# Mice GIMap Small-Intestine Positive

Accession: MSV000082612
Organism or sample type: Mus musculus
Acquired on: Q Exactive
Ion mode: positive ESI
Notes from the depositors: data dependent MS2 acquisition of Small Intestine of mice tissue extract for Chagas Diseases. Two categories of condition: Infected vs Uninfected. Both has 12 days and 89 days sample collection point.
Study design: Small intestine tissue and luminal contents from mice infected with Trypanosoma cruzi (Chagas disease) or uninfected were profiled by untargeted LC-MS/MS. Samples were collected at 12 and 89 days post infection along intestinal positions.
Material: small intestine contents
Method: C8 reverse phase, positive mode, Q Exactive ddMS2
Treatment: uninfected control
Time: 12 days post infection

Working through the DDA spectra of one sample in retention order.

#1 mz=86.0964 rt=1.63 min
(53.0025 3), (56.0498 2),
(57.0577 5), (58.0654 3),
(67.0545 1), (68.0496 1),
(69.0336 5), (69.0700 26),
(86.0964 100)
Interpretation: Main product ions: 69.0700 C5H9+, 58.0654 C3H8N+, 56.0498 C3H6N+. Composition C5H12N+; not identified further. Estimated probability 1.00.

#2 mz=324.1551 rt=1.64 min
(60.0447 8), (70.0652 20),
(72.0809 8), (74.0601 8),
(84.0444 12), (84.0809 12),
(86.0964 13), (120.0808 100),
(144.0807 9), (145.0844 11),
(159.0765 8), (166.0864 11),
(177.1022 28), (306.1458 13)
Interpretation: Likely formula C15H21N3O5 ([M+H]+, ion C15H22N3O5+). Estimated probability 0.99.
Candidates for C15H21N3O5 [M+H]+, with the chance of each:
  30% Gly-Phe-Thr, CC(O)C(NC(=O)C(Cc1ccccc1)NC(=O)CN)C(=O)O
  70% none of these

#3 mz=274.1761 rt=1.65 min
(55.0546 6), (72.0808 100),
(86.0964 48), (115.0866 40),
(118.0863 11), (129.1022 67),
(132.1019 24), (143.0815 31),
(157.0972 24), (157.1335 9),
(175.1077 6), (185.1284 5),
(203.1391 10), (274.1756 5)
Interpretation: Peaks explained: 143.0815 C6H11N2O2+, 132.1019 C6H14NO2+, 129.1022 C6H13N2O+, 115.0866 C5H11N2O+, 86.0964 C5H12N+, 72.0808 C4H10N+. Likely formula C12H23N3O4 ([M+H]+, ion C12H24N3O4+). Estimated probability 0.99.

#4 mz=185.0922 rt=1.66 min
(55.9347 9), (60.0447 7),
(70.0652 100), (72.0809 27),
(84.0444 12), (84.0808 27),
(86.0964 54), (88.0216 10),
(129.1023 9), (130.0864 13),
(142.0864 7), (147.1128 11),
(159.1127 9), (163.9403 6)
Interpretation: Peaks explained: 86.0964 C5H12N+, 72.0809 C4H10N+, 70.0652 C4H8N+. Composition C8H13N2O3+; not identified further. Estimated probability 0.99.

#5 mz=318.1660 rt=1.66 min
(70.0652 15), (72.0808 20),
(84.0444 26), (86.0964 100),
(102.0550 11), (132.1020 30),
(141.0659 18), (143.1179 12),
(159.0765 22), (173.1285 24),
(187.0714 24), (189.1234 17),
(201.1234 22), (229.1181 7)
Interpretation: Peaks explained: 132.1020 C6H14NO2+, 86.0964 C5H12N+. Likely formula C13H23N3O6 ([M+H]+, ion C13H24N3O6+). Estimated probability 0.95.
Candidates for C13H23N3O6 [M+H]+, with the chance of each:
  16% Glu-Gly-Leu, CC(C)CC(NC(=O)CNC(=O)C(N)CCC(=O)O)C(=O)O
  8% Glu-Gly-Ile, CCC(C)C(NC(=O)CNC(=O)C(N)CCC(=O)O)C(=O)O
  76% none of these
